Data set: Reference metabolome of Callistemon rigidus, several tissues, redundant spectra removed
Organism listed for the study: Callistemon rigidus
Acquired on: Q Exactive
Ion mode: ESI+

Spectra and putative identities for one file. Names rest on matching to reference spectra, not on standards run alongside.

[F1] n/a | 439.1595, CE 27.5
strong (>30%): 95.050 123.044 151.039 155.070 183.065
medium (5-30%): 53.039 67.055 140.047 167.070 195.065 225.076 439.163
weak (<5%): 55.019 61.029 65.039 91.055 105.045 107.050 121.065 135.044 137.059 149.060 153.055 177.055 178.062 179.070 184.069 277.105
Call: Fragment formulas: 183.065 C9H11O4+, 155.070 C8H11O3+, 123.044 C7H7O2+, 95.050 C6H7O+. Likely formula C21H26O10 ([M+H]+, ion C21H27O10+). Estimated probability 0.96.
Structure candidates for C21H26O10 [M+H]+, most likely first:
  19% COc1cc(C(O)C(CO)Oc2c(OC)cc(C(=O)CO)cc2OC)cc(OC)c1O (in silico)
  81% other

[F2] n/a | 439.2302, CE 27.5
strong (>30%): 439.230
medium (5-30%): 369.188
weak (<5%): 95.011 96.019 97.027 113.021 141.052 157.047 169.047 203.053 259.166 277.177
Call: Fragment formulas: 369.188 C17H30NaO7+, 203.053 C6H12NaO6+. Likely formula C21H36O8 ([M+Na]+, ion C21H36NaO8+). Estimated probability 0.93.

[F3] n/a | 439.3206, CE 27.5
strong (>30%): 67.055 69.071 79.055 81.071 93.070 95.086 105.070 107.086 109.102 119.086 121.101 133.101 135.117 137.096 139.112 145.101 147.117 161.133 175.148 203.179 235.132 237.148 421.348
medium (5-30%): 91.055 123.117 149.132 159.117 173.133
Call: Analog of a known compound (CC(=CCCC(C)C1CCC2(C)C3=CCC4C(C)(C)C(=O)CCC4(C)C3CCC12C)C(=O)O); mass difference -16.0313, -CH4. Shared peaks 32, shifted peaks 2. That gives C29H42O3 ([M+H]+). The scaffold is a hypothesis.

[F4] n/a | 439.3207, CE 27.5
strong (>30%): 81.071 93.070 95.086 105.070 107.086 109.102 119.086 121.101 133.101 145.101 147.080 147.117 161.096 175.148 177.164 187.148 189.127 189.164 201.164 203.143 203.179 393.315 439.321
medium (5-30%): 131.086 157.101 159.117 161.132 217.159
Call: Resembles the [M+H-H2O]+ spectrum of enoxolone (CC1(C(=O)O)CCC2(C)CCC3(C)C(=CC(=O)C4C5(C)CCC(O)C(C)(C)C5CCC43C)C2C1, m/z 453.3363); the precursor differs by -CH2. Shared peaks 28, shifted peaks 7. Ion formula C29H43O3+. The scaffold is a hypothesis.

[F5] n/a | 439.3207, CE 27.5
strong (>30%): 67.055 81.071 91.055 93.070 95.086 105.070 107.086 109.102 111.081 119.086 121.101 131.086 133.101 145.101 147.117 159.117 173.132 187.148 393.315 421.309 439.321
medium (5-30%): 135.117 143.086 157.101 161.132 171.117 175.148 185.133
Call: Fragment formulas: 393.315 C28H41O+, 119.086 C9H11+, 111.081 C7H11O+, 107.086 C8H11+, 105.070 C8H9+, 95.086 C7H11+. The ion is C29H43O3+. Estimated probability 1.00.

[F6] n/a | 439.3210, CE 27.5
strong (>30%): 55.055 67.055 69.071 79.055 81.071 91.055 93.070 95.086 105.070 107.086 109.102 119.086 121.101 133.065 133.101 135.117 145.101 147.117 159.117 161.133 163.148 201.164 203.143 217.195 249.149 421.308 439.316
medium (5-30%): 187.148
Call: Assigned ions: 121.101 C9H13+, 107.086 C8H11+, 95.086 C7H11+. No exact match. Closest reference: enoxolone, CC1(C(=O)O)CCC2(C)CCC3(C)C(=CC(=O)C4C5(C)CCC(O)C(C)(C)C5CCC43C)C2C1 ([M+H-H2O]+ 453.3363), shifted by -14.0157 (-CH2). 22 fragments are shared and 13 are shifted. Ion formula C29H43O3+. The formula is firmer than the structure.

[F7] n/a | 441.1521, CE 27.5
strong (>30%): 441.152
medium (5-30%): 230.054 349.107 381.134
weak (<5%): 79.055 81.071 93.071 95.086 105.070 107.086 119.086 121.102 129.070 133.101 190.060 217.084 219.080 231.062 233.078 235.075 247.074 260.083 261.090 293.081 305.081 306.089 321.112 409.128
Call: Peaks explained: 381.134 C22H21O6+, 349.107 C21H17O5+, 321.112 C20H17O4+, 233.078 C11H14NaO4+, 93.071 C7H9+, 81.071 C6H9+. Likely formula C22H26O8 ([M+Na]+, ion C22H26NaO8+). Estimated probability 0.99.
Structure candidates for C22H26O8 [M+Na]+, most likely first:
  9% COc1cc(C(O)C(C)Oc2c(OC)cc(C=CC=O)cc2OC)cc(OC)c1O
  4% COCC=Cc1cc(OC)c2c(c1)OC(c1cc(OC)c(O)c(OC)c1)C(CO)O2 (in silico)
  87% other

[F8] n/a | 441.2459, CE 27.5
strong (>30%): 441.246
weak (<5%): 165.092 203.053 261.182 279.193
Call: Likely formula C21H38O8 ([M+Na]+, ion C21H38NaO8+). Estimated probability 0.98.

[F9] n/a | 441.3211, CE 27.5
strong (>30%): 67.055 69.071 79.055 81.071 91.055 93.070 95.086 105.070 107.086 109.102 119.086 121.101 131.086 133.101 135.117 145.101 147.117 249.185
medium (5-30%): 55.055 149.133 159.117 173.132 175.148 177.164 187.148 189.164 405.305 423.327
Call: Peaks explained: 121.101 C9H13+, 95.086 C7H11+, 93.070 C7H9+, 81.071 C6H9+. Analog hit: Methyl Deoxycholate | COC(=O)CCC(C)C1CCC2C3CCC4CC(O)CCC4(C)C3CC(O)C12C | [M+H]+ | delta +34.0055 | +H2O2. 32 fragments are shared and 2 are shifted. Likely C25H44O6, observed as [M+H]+. Reads as two hydroxyls across a double bond. The scaffold is a hypothesis.

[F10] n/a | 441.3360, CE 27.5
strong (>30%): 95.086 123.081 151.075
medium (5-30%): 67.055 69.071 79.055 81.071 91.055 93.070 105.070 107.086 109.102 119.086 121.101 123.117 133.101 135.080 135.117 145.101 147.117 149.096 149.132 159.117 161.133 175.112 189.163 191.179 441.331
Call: Fragment formulas: 135.080 C9H11O+, 123.081 C8H11O+, 95.086 C7H11+. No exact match. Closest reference: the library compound, CC1(C(=O)O)CCC2(C)CCC3(C)C(=C2C1)CC(=O)C1C2(C)CCC(=O)C(C)(C)C2CCC13C ([M+H]+ 469.3312), shifted by -27.9949 (-CO). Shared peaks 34, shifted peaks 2. Ion C29H45O3+, neutral C29H44O3. The link is tentative.

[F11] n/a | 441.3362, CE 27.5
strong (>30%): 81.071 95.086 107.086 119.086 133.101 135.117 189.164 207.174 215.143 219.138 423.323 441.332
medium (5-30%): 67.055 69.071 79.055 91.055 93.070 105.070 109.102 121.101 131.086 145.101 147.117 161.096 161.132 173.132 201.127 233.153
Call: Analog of 3-Hydroxy-11-ursen-28,13-olide (CC1CCC23CCC4(C)C5(C)CCC6C(C)(C)C(O)CCC6(C)C5C=CC4(OC2=O)C3C1C); mass difference -14.0157, -CH2. (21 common, 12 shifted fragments) That gives C29H44O3 ([M+H]+). The link is tentative.

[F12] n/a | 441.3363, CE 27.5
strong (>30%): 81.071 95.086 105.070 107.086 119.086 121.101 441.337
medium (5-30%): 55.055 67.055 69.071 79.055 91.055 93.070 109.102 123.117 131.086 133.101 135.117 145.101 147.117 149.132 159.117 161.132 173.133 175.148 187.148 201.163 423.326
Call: The ion is C29H45O3+. Estimated probability 1.00.

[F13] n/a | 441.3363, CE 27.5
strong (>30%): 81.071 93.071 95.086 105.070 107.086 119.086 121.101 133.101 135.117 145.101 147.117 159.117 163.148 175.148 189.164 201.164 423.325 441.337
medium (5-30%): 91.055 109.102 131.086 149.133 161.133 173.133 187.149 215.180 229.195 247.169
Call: Assigned ions: 189.164 C14H21+, 119.086 C9H11+, 107.086 C8H11+, 95.086 C7H11+. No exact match. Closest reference: Asiatic Acid, CC1CCC2(C(=O)O)CCC3(C)C(=CCC4C5(C)CC(O)C(O)C(C)(CO)C5CCC43C)C2C1C ([M+H-H2O]+ 471.3469), shifted by -30.0106 (-CH2O). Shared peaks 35, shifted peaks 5. That gives C29H45O3+.

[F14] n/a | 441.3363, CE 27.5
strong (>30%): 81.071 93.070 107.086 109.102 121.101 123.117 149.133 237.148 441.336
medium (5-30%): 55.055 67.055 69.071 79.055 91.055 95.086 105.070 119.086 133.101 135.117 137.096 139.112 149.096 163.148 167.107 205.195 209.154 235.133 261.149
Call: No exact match. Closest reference: Katonic acid, CC1(C(=O)O)CCC2(C)CCC3(C)C(=CCC4C5(C)CCC(O)C(C)(C)C5CCC43C)C2C1 ([M+H-H2O]+ 439.3571), shifted by +1.9793 (+O -CH2). 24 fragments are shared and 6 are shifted. That gives C29H45O3+. Treat the relationship as a lead only.

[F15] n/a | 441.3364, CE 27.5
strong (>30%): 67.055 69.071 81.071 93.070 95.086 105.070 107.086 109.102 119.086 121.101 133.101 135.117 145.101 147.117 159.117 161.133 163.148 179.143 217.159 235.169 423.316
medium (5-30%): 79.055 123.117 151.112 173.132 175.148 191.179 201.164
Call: Fragments: 235.169 C15H23O2+, 119.086 C9H11+, 107.086 C8H11+, 95.086 C7H11+. Level 3: related to the [M+H-H2O]+ ion of Katonic acid, CC1(C(=O)O)CCC2(C)CCC3(C)C(=CCC4C5(C)CCC(O)C(C)(C)C5CCC43C)C2C1, with +O -CH2 (+1.9793 Da). 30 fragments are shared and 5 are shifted. That gives C29H45O3+. The scaffold is a hypothesis.

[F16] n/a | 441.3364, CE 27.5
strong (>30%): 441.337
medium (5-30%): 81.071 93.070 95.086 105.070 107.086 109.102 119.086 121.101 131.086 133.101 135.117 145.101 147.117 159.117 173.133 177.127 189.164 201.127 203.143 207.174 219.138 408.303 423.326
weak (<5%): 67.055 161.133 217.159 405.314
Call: Level 3: related to the [M+H-H2O]+ ion of enoxolone, CC1(C(=O)O)CCC2(C)CCC3(C)C(=CC(=O)C4C5(C)CCC(O)C(C)(C)C5CCC43C)C2C1, with -C (-12.0000 Da). (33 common, 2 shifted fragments) Ion formula C29H45O3+. The formula is firmer than the structure.

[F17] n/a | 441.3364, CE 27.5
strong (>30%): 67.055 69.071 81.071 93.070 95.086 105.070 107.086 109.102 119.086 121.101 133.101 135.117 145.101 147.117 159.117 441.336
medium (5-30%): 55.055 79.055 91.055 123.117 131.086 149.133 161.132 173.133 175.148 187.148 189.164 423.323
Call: The ion is C29H45O3+. Class: Steroids and steroid derivatives. Estimated probability 1.00.

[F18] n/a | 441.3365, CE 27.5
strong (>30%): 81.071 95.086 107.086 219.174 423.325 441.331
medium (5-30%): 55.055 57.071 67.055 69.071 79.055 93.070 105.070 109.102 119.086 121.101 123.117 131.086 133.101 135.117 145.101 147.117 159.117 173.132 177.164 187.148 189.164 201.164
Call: Peaks explained: 423.325 C29H43O2+, 219.174 C15H23O+, 121.101 C9H13+, 107.086 C8H11+, 95.086 C7H11+, 81.071 C6H9+. Level 3: related to the [M+H-H2O]+ ion of Asiatic Acid, CC1CCC2(C(=O)O)CCC3(C)C(=CCC4C5(C)CC(O)C(O)C(C)(CO)C5CCC43C)C2C1C, with -CH2O (-30.0106 Da). (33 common, 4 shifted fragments) That gives C29H45O3+. The link is tentative.

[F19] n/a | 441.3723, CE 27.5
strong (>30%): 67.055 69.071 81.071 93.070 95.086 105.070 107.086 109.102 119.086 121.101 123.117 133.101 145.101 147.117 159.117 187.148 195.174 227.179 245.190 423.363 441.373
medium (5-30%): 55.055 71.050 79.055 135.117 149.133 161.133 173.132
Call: The ion is C30H49O2+. Estimated probability 1.00.

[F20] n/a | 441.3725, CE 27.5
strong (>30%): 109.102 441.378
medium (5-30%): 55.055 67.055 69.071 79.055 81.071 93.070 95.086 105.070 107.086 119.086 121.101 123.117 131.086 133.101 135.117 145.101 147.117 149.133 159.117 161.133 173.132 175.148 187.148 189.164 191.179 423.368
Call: Fragment formulas: 121.101 C9H13+, 109.102 C8H13+, 107.086 C8H11+, 95.086 C7H11+, 81.071 C6H9+, 67.055 C5H7+. Likely formula C30H48O2 ([M+H]+, ion C30H49O2+). Estimated probability 0.82.
Structure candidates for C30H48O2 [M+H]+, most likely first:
  8% allobetulone, CC1(C)CCC23CCC4(C)C(CCC5C6(C)CCC(=O)C(C)(C)C6CCC54C)C2C1OC3
  6% Canophyllal, CC1C(=O)CCC2C1(C)CCC1C2(C)CCC2(C)C3CC(C)(C)CCC3(C=O)CCC12C
  86% other

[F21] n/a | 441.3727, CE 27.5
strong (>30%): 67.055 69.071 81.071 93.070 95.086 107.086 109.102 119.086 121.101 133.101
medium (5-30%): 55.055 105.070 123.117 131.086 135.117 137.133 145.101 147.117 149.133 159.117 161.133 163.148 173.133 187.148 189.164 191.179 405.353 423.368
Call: Level 2: Protopanaxatriol | C30H52O4 | [M+H-2H2O]+ | CC(C)=CCCC(C)(O)C1CCC2(C)C1C(O)CC1C3(C)CCC(O)C(C)(C)C3C(O)CC12C

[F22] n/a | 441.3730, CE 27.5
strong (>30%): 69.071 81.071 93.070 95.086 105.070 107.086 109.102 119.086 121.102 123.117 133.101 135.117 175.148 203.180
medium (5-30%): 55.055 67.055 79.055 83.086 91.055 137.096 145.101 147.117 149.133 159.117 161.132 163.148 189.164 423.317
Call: Protopanaxatriol, C30H52O4, [M+H-2H2O]+, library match (level 2). SMILES C1CC2(C)C(C(O)CC3C4(C)CCC(O)C(C)(C)C4C(O)CC32C)C1C(C)(O)CCC=C(C)C
